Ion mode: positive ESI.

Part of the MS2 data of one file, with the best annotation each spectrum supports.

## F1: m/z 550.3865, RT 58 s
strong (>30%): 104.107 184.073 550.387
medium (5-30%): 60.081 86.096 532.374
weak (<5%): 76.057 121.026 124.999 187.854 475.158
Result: lysophosphatidylcholine; LPC 20:1; C28H56NO7P; [M+H]+.
Peaks:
m/z 60.081 C3H10N+
m/z 86.096 C5H12N+
m/z 104.107 C5H14NO+
m/z 184.073 C5H15NO4P+
m/z 550.387 precursor

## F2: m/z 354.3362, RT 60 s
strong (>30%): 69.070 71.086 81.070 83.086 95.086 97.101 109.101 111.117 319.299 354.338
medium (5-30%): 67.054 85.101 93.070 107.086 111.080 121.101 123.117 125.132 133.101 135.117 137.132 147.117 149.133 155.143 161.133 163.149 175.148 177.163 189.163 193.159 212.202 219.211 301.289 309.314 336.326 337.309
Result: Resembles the [M+H]+ spectrum of FA 22:1 amide (m/z 338.3417); the precursor differs by +O. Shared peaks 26, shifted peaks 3. Formula C22H43NO2, [M+H]+. The scaffold is a hypothesis.
Peaks:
m/z 67.054 C5H7+
m/z 69.070 C5H9+
m/z 71.086 C5H11+
m/z 81.070 C6H9+
m/z 83.086 C6H11+
m/z 85.101 C6H13+
m/z 93.070 C7H9+
m/z 95.086 C7H11+
m/z 97.101 C7H13+
m/z 107.086 C8H11+
m/z 109.101 C8H13+
m/z 111.080 C7H11O+
m/z 111.117 C8H15+
m/z 121.101 C9H13+
m/z 123.117 C9H15+
m/z 125.132 C9H17+
m/z 135.117 C10H15+
m/z 137.132 C10H17+
m/z 149.133 C11H17+
m/z 163.149 C12H19+
m/z 177.163 C13H21+
m/z 193.159 C13H21O+
m/z 319.299 C22H39O+
m/z 337.309 C22H41O2+
m/z 354.338 precursor

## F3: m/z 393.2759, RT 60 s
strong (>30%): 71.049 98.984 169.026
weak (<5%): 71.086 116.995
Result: Likely formula C20H41O5P ([M+H]+, ion C20H42O5P+).
Peaks:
m/z 71.049 C4H7O+
m/z 98.984 H4O4P+
m/z 169.026 C4H10O5P+
Possible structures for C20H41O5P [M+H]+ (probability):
bis(2-ethylhexyl) 2-oxobutyl phosphate, CCCCC(CC)COP(=O)(OCC(=O)CC)OCC(CC)CCCC: 0.43
bis(2-ethylhexyl) 3-oxobutan-2-yl phosphate, CCCCC(CC)COP(=O)(OCC(CC)CCCC)OC(C)C(C)=O: 0.08
something else: 0.49

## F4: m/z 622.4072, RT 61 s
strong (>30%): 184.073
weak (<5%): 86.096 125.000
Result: Likely formula C31H61NO9P ([M]+, ion C31H61NO9P+).
Peaks:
m/z 86.096 C5H12N+
m/z 184.073 C5H15NO4P+

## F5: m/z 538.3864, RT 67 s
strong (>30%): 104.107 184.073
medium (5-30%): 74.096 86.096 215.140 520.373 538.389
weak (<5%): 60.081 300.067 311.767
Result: Level 3: LPC 19:0 | C27H56NO7P | [M+H]+. Branching and the place of the chain on the backbone are not determined.
Peaks:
m/z 74.096 C4H12N+
m/z 86.096 C5H12N+
m/z 104.107 C5H14NO+
m/z 184.073 C5H15NO4P+
m/z 538.389 precursor

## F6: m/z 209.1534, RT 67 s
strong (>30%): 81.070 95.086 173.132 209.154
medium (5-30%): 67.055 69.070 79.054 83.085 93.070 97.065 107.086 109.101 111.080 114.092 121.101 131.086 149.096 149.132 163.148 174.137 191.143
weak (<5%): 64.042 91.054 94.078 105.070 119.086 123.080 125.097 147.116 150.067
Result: Ion formula C13H21O2+; adduct and structure open.
Peaks:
m/z 67.055 C5H7+
m/z 69.070 C5H9+
m/z 79.054 C6H7+
m/z 81.070 C6H9+
m/z 83.085 C6H11+
m/z 91.054 C7H7+
m/z 93.070 C7H9+
m/z 95.086 C7H11+
m/z 97.065 C6H9O+
m/z 105.070 C8H9+
m/z 107.086 C8H11+
m/z 109.101 C8H13+
m/z 111.080 C7H11O+
m/z 119.086 C9H11+
m/z 121.101 C9H13+
m/z 123.080 C8H11O+
m/z 125.097 C8H13O+
m/z 131.086 C10H11+
m/z 147.116 C11H15+
m/z 149.096 C10H13O+
m/z 149.132 C11H17+
m/z 163.148 C12H19+
m/z 173.132 C13H17+
m/z 191.143 C13H19O+
m/z 209.154 precursor

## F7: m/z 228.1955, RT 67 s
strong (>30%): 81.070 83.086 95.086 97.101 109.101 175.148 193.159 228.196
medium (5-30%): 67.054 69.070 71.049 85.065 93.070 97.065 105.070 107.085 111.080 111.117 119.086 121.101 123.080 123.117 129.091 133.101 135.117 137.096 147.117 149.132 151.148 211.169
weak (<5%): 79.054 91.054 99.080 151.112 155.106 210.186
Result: Ion formula C13H26NO2+; adduct and structure open. Class: Fatty Acyls.
Peaks:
m/z 67.054 C5H7+
m/z 69.070 C5H9+
m/z 71.049 C4H7O+
m/z 81.070 C6H9+
m/z 83.086 C6H11+
m/z 85.065 C5H9O+
m/z 91.054 C7H7+
m/z 93.070 C7H9+
m/z 95.086 C7H11+
m/z 97.065 C6H9O+
m/z 97.101 C7H13+
m/z 105.070 C8H9+
m/z 107.085 C8H11+
m/z 109.101 C8H13+
m/z 111.080 C7H11O+
m/z 111.117 C8H15+
m/z 119.086 C9H11+
m/z 121.101 C9H13+
m/z 123.080 C8H11O+
m/z 123.117 C9H15+
m/z 129.091 C7H13O2+
m/z 133.101 C10H13+
m/z 135.117 C10H15+
m/z 147.117 C11H15+
m/z 149.132 C11H17+
m/z 151.112 C10H15O+
m/z 151.148 C11H19+
m/z 175.148 C13H19+
m/z 193.159 C13H21O+
m/z 210.186 C13H24NO+
m/z 211.169 C13H23O2+
m/z 228.196 precursor

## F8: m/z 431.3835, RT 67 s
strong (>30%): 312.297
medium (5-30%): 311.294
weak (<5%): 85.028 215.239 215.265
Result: No confident match or formula.

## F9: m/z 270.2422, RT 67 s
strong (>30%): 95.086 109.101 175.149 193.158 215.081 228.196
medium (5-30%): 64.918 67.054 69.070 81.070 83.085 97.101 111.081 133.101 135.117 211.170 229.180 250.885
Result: Ion formula C16H32NO2+; adduct and structure open.
Peaks:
m/z 67.054 C5H7+
m/z 69.070 C5H9+
m/z 81.070 C6H9+
m/z 83.085 C6H11+
m/z 95.086 C7H11+
m/z 97.101 C7H13+
m/z 109.101 C8H13+
m/z 111.081 C7H11O+
m/z 133.101 C10H13+
m/z 135.117 C10H15+
m/z 175.149 C13H19+
m/z 193.158 C13H21O+
m/z 211.170 C13H23O2+
m/z 228.196 C13H26NO2+

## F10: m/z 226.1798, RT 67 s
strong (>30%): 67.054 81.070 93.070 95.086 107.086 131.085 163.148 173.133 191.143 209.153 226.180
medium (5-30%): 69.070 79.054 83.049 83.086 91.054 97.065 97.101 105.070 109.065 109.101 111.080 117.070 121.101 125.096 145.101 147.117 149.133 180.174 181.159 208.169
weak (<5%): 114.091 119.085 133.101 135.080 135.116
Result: Ion formula C13H24NO2+; adduct and structure open.
Peaks:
m/z 67.054 C5H7+
m/z 69.070 C5H9+
m/z 79.054 C6H7+
m/z 81.070 C6H9+
m/z 83.049 C5H7O+
m/z 83.086 C6H11+
m/z 91.054 C7H7+
m/z 93.070 C7H9+
m/z 95.086 C7H11+
m/z 97.065 C6H9O+
m/z 97.101 C7H13+
m/z 105.070 C8H9+
m/z 107.086 C8H11+
m/z 109.065 C7H9O+
m/z 109.101 C8H13+
m/z 111.080 C7H11O+
m/z 114.091 C6H12NO+
m/z 117.070 C9H9+
m/z 119.085 C9H11+
m/z 121.101 C9H13+
m/z 125.096 C8H13O+
m/z 131.085 C10H11+
m/z 133.101 C10H13+
m/z 135.116 C10H15+
m/z 145.101 C11H13+
m/z 147.117 C11H15+
m/z 149.133 C11H17+
m/z 163.148 C12H19+
m/z 173.133 C13H17+
m/z 180.174 C12H22N+
m/z 181.159 C12H21O+
m/z 191.143 C13H19O+
m/z 208.169 C13H22NO+
m/z 209.153 C13H21O2+
m/z 226.180 precursor

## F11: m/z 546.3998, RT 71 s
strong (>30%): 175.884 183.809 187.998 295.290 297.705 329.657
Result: No confident match or formula.

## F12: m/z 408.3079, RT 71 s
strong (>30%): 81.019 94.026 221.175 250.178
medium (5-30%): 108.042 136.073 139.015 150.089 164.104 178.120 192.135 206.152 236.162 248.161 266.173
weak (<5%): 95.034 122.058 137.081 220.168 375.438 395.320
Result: Unknown.

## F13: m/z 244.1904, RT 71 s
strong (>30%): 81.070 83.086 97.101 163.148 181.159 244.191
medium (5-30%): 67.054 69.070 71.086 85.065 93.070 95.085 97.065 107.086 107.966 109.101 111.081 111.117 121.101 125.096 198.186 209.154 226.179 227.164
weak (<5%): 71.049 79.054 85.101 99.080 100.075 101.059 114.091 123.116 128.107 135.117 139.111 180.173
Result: Level 3: related to the [M+H]+ ion of Brassylic acid, O=C(O)CCCCCCCCCCCC(=O)O, with +HN -O (-0.9840 Da). 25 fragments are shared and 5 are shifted. Formula C13H25NO3, [M+H]+. Reads as O replaced by NH (such as acid to amide). The formula is firmer than the structure.
Peaks:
m/z 67.054 C5H7+
m/z 69.070 C5H9+
m/z 71.049 C4H7O+
m/z 71.086 C5H11+
m/z 79.054 C6H7+
m/z 81.070 C6H9+
m/z 83.086 C6H11+
m/z 85.065 C5H9O+
m/z 85.101 C6H13+
m/z 93.070 C7H9+
m/z 95.085 C7H11+
m/z 97.065 C6H9O+
m/z 97.101 C7H13+
m/z 100.075 C5H10NO+
m/z 101.059 C5H9O2+
m/z 107.086 C8H11+
m/z 109.101 C8H13+
m/z 111.081 C7H11O+
m/z 114.091 C6H12NO+
m/z 121.101 C9H13+
m/z 123.116 C9H15+
m/z 125.096 C8H13O+
m/z 128.107 C7H14NO+
m/z 135.117 C10H15+
m/z 139.111 C9H15O+
m/z 163.148 C12H19+
m/z 181.159 C12H21O+
m/z 198.186 C12H24NO+
m/z 209.154 C13H21O2+
m/z 227.164 C13H23O3+
m/z 244.191 precursor

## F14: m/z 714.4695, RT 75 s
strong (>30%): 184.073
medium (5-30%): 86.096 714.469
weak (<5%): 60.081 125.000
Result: Ion formula C38H69NO9P+; adduct and structure open. Class: Glycerophospholipids.
Peaks:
m/z 86.096 C5H12N+
m/z 184.073 C5H15NO4P+
m/z 714.469 precursor

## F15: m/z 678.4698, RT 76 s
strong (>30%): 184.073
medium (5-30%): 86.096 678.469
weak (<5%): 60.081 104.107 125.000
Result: Ion formula C35H69NO9P+; adduct and structure open. Class: Glycerophospholipids.
Peaks:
m/z 86.096 C5H12N+
m/z 184.073 C5H15NO4P+
m/z 678.469 precursor

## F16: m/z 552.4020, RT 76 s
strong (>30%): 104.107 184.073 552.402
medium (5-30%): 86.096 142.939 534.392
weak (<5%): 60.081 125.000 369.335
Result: Level 3: LPC 20:0 | C28H58NO7P | [M+H]+. Branching and the place of the chain on the backbone are not determined.
Peaks:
m/z 60.081 C3H10N+
m/z 86.096 C5H12N+
m/z 104.107 C5H14NO+
m/z 125.000 C2H6O4P+
m/z 184.073 C5H15NO4P+
m/z 534.392 C28H57NO6P+
m/z 552.402 precursor

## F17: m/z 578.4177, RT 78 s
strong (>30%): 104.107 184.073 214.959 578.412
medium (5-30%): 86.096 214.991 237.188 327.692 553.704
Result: LPC 22:1, C30H60NO7P, [M+H]+; lysophosphatidylcholine by its class-specific fragments.
Peaks:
m/z 86.096 C5H12N+
m/z 104.107 C5H14NO+
m/z 184.073 C5H15NO4P+
m/z 578.412 precursor

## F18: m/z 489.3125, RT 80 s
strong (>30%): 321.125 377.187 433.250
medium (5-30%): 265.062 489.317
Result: Likely formula C29H45O4P ([M+H]+, ion C29H46O4P+). Class: Organic phosphoric acids and derivatives.
Peaks:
m/z 265.062 C13H14O4P+
m/z 321.125 C17H22O4P+
m/z 377.187 C21H30O4P+
m/z 433.250 C25H38O4P+
m/z 489.317 precursor
Possible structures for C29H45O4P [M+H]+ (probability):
bis(2,4-ditert-butylphenyl) methyl phosphate, COP(=O)(Oc1ccc(C(C)(C)C)cc1C(C)(C)C)Oc1ccc(C(C)(C)C)cc1C(C)(C)C: 0.30
Cc1cc(C(C)(C)C)c(OP(=O)(O)Oc2ccc(C(C)(C)C)cc2C(C)(C)C)c(C(C)(C)C)c1 (in silico): 0.08
something else: 0.62
